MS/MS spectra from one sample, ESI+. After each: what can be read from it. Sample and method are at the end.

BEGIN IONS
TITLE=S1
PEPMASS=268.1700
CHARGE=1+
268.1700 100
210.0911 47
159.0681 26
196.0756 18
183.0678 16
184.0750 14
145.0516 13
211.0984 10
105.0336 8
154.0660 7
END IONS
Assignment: C18H22NO+; most likely C18H21NO as [M+H]+. No structure assigned. Class: Quinolines and derivatives. (p = 0.84). Observed at 14.5 min.
Peak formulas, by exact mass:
  268.1700 precursor
  211.0984 C14H13NO+•
  210.0911 C14H12NO+
  196.0756 C13H10NO+
  184.0750 C12H10NO+
  183.0678 C12H9NO+•
  159.0681 C10H9NO+•
  154.0660 C11H8N+
  145.0516 C9H7NO+•
  105.0336 C7H5O+
Candidates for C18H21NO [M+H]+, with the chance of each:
  CCCCCC=CC=Cc1cc(=O)c2ccccc2[nH]1 (in silico) (0.11)
  CCCCC=C1CC1c1[nH]c2ccccc2c(=O)c1C (0.05)
  not listed (0.84)

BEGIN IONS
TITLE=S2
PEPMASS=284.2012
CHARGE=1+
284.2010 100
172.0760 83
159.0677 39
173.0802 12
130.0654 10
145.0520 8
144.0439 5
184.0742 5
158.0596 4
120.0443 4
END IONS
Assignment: C19H26NO+; most likely C19H25NO as [M+H]+. No structure assigned. Class: Quinolines and derivatives. (p = 0.96). Observed at 14.8 min.
Peak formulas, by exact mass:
  284.2010 precursor
  172.0760 C11H10NO+
  159.0677 C10H9NO+•
  158.0596 C10H8NO+
  144.0439 C9H6NO+
  130.0654 C9H8N+
  120.0443 C7H6NO+
Candidates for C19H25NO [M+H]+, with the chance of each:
  CCCCCCCCC=Cc1cc(=O)c2ccccc2[nH]1 (in silico) (0.13)
  not listed (0.87)

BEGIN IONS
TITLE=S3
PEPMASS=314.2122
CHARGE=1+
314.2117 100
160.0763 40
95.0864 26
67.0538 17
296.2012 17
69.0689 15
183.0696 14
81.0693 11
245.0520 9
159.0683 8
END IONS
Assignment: Ion formula C20H28NO2+; adduct and structure open. (p = 0.91). Observed at 14.6 min.
Peak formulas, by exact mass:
  314.2117 precursor
  296.2012 C20H26NO+
  160.0763 C10H10NO+
  159.0683 C10H9NO+•
  95.0864 C7H11+
  81.0693 C6H9+
  67.0538 C5H7+

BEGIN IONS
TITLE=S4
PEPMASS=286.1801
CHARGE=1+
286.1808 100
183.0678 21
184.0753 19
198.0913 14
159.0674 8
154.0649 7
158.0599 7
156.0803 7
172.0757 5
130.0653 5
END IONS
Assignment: [M+H]+ of C18H23NO2; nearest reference CCCCCC=CCc1c(C)c(O)c2ccccc2[n+]1[O-], or a close isomer. Observed at 14.5 min.
Peak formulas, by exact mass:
  286.1808 precursor
  198.0913 C13H12NO+
  184.0753 C12H10NO+
  183.0678 C12H9NO+•
  172.0757 C11H10NO+
  159.0674 C10H9NO+•
  158.0599 C10H8NO+
  156.0803 C11H10N+
  130.0653 C9H8N+

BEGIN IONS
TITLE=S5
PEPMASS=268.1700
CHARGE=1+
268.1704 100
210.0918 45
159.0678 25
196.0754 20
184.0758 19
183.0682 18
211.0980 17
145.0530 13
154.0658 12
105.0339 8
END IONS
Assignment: Ion C18H22NO+; neutral C18H21NO, RDBE 9; structure open. Observed at 14.4 min.
Peak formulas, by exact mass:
  268.1704 precursor
  210.0918 C14H12NO+
  196.0754 C13H10NO+
  184.0758 C12H10NO+
  183.0682 C12H9NO+•
  159.0678 C10H9NO+•
  154.0658 C11H8N+
  145.0530 C9H7NO+•
  105.0339 C7H5O+

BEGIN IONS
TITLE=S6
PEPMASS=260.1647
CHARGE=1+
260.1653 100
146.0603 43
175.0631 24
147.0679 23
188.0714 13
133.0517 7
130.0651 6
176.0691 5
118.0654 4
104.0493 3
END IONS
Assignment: [M+H]+ of C16H21NO2. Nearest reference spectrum 2-heptyl-3-hydroxy-4(1H)-Quinolone, CCCCCCCc1[nH]c2ccccc2c(=O)c1O; the fit is partial, so an isomer is as likely. (Organoheterocyclic compounds > Quinolines and derivatives). Observed at 14.8 min.
Peak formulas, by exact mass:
  260.1653 precursor
  188.0714 C11H10NO2+
  175.0631 C10H9NO2+•
  147.0679 C9H9NO+•
  146.0603 C9H8NO+
  133.0517 C8H7NO+•
  130.0651 C9H8N+
  118.0654 C8H8N+
  104.0493 C7H6N+

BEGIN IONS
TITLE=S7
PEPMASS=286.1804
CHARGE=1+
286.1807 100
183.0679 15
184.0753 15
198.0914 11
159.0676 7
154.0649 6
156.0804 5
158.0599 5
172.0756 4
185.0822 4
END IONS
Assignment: [M+H]+ of C18H23NO2; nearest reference c1ccc2c(c1)c(O)c(C)c(CC=CCCCCC)[n+]2[O-], or a close isomer. Observed at 14.4 min.
Peak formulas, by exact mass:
  286.1807 precursor
  198.0914 C13H12NO+
  184.0753 C12H10NO+
  183.0679 C12H9NO+•
  172.0756 C11H10NO+
  159.0676 C10H9NO+•
  158.0599 C10H8NO+
  156.0804 C11H10N+

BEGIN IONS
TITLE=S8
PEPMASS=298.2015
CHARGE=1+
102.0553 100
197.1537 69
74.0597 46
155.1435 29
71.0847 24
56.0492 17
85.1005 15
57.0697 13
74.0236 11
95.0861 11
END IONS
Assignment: [M+H]+, C16H27NO4, C(=O)(CC(=O)CCCCCCCCC)NC1CCOC1=O, 3-oxo-C12 homoserine lactone [level 2]. Observed at 14.4 min.
Peak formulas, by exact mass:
  197.1537 C12H21O2+ from *C(=O)CC(=O)CCCCCCCCC
  155.1435 C10H19O+ from *C(=O)CCCCCCCCC
  102.0553 C4H8NO2+ from *NC1CCOC1=O
  95.0861 C7H11+
  85.1005 C6H13+ from *CCCCCC
  74.0597 C3H8NO+
  74.0236 C2H4NO2+
  71.0847 C5H11+ from *CCCCC
  57.0697 C4H9+ from *CCCC
  56.0492 C3H6N+

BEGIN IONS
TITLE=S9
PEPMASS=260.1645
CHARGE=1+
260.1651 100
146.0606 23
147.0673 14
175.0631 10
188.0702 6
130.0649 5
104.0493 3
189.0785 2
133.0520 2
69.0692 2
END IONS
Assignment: Formula C16H21NO2, ion [M+H]+. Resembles 2-heptyl-3-hydroxy-4(1H)-Quinolone (CCCCCCCc1[nH]c2ccccc2c(=O)c1O) but not peak for peak; possibly an isomer. Observed at 14.8 min.
Peak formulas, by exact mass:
  260.1651 precursor
  188.0702 C11H10NO2+
  175.0631 C10H9NO2+•
  147.0673 C9H9NO+•
  146.0606 C9H8NO+
  130.0649 C9H8N+
  104.0493 C7H6N+

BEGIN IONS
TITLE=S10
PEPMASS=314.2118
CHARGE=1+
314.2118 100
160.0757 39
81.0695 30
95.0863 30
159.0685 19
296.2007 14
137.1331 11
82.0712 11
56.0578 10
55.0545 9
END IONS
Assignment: Ion formula C20H28NO2+; adduct and structure open. (p = 0.96). Observed at 14.6 min.
Peak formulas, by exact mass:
  314.2118 precursor
  296.2007 C20H26NO+
  160.0757 C10H10NO+
  159.0685 C10H9NO+•
  137.1331 C10H17+
  95.0863 C7H11+
  81.0695 C6H9+
  55.0545 C4H7+

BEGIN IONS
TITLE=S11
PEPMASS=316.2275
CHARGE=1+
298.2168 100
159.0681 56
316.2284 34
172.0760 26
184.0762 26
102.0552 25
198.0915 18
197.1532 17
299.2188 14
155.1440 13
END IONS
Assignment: C20H30NO2+; most likely C20H29NO2 as [M+H]+. No structure assigned. Class: Quinolines and derivatives. (p = 0.98). Observed at 14.4 min.
Peak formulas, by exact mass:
  316.2284 precursor
  298.2168 C20H28NO+
  197.1532 C12H21O2+
  172.0760 C11H10NO+
  159.0681 C10H9NO+•
  155.1440 C10H19O+
  102.0552 C4H8NO2+
Candidates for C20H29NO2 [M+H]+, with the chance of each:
  CCCCCCCCC(O)CCc1cc(=O)c2ccccc2[nH]1 (in silico) (0.04)
  1-oxido-2-undecyl-1H-quinolin-1-ium-4-one, CCCCCCCCCCCC1=CC(=O)c2ccccc2[NH+]1[O-] (0.03)
  CCCCCCCCCC(O)Cc1cc(=O)c2ccccc2[nH]1 (in silico) (0.03)
  not listed (0.90)

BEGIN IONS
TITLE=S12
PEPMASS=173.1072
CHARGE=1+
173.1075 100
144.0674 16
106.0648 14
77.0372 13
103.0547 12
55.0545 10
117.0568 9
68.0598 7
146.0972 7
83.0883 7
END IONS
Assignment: Ion formula C11H13N2+; adduct and structure open. (p = 0.94). Observed at 14.6 min.
Peak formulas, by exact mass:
  173.1075 precursor
  146.0972 C10H12N+
  144.0674 C9H8N2+•
  117.0568 C8H7N+•
  106.0648 C7H8N+
  103.0547 C8H7+
  55.0545 C4H7+

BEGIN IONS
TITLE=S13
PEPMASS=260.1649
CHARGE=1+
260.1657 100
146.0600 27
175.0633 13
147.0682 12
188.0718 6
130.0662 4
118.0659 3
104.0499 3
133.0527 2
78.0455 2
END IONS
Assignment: Level 3: C16H21NO2 | [M+H]+ | 2-heptyl-3-hydroxy-4(1H)-Quinolone or isomer | CCCCCCCc1[nH]c2ccccc2c(=O)c1O. Observed at 14.8 min.
Peak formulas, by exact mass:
  260.1657 precursor
  175.0633 C10H9NO2+•
  147.0682 C9H9NO+•
  146.0600 C9H8NO+
  118.0659 C8H8N+
  104.0499 C7H6N+

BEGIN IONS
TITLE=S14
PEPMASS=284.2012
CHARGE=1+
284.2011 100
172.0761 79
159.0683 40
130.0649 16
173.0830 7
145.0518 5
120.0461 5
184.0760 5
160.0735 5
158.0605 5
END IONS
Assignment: C19H26NO+; most likely C19H25NO as [M+H]+. No structure assigned. Class: Quinolines and derivatives. (p = 0.95). Observed at 14.8 min.
Peak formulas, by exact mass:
  284.2011 precursor
  184.0760 C12H10NO+
  172.0761 C11H10NO+
  159.0683 C10H9NO+•
  158.0605 C10H8NO+
  130.0649 C9H8N+
Candidates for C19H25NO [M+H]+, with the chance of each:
  CCCCCCCCC=Cc1cc(=O)c2ccccc2[nH]1 (in silico) (0.13)
  not listed (0.87)

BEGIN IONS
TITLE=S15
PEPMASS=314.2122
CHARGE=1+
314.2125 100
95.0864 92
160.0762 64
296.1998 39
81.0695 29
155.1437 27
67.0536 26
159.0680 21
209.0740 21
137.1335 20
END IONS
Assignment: Ion formula C20H28NO2+; adduct and structure open. (p = 0.93). Observed at 14.6 min.
Peak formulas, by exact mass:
  314.2125 precursor
  160.0762 C10H10NO+
  159.0680 C10H9NO+•
  155.1437 C10H19O+
  137.1335 C10H17+
  95.0864 C7H11+
  81.0695 C6H9+
  67.0536 C5H7+

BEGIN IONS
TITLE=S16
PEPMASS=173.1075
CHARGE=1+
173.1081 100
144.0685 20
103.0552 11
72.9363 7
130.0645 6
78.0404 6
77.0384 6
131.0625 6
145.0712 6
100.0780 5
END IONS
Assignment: Ion formula C11H13N2+; adduct and structure open. (p = 0.97). Observed at 14.6 min.
Peak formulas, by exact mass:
  173.1081 precursor
  144.0685 C9H8N2+•
  130.0645 C9H8N+
  103.0552 C8H7+
  77.0384 C6H5+

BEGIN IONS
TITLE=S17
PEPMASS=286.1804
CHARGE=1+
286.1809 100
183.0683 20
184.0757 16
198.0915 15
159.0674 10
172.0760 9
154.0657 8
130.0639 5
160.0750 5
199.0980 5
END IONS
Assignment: Level 3: C18H23NO2 | [M+H]+ | CCCCCC=CCc1c(C)c(O)c2ccccc2[n+]1[O-] or isomer. Observed at 14.7 min.
Peak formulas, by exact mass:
  286.1809 precursor
  198.0915 C13H12NO+
  184.0757 C12H10NO+
  183.0683 C12H9NO+•
  172.0760 C11H10NO+
  160.0750 C10H10NO+
  159.0674 C10H9NO+•

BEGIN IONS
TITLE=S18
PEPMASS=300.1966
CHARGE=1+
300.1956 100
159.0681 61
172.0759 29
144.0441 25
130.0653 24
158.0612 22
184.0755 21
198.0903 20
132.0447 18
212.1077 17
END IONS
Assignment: Formula only (level 4): C19H25NO2, [M+H]+. Observed at 14.8 min.
Peak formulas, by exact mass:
  300.1956 precursor
  212.1077 C14H14NO+
  184.0755 C12H10NO+
  172.0759 C11H10NO+
  159.0681 C10H9NO+•
  144.0441 C9H6NO+
  132.0447 C8H6NO+
  130.0653 C9H8N+

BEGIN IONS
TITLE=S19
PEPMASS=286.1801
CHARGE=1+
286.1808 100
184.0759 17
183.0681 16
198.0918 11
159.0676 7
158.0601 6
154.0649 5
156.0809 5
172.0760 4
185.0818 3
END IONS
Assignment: Level 3: C18H23NO2 | [M+H]+ | c1cccc2c1c(O)c(C)c(CC=CCCCCC)[n+]2[O-] or isomer. Observed at 14.4 min.
Peak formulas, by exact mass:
  286.1808 precursor
  198.0918 C13H12NO+
  184.0759 C12H10NO+
  183.0681 C12H9NO+•
  172.0760 C11H10NO+
  159.0676 C10H9NO+•
  158.0601 C10H8NO+
  156.0809 C11H10N+

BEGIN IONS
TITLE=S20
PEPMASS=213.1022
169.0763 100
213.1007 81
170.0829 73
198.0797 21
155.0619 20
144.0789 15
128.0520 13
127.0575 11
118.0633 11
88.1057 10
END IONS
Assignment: Not annotated. Observed at 14.8 min.

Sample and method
Source: Pseudomonas aeruginosa
Acquired on: timsTOF Pro
Preparation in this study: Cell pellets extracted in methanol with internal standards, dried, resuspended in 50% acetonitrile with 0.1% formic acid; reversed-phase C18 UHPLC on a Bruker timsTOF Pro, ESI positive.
Medium: LB medium
Method: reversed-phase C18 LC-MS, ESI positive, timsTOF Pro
Material: bacterial cell pellet
Strain: isolate F2030
Time: grown to OD600 about 2
Extract: methanol
Title: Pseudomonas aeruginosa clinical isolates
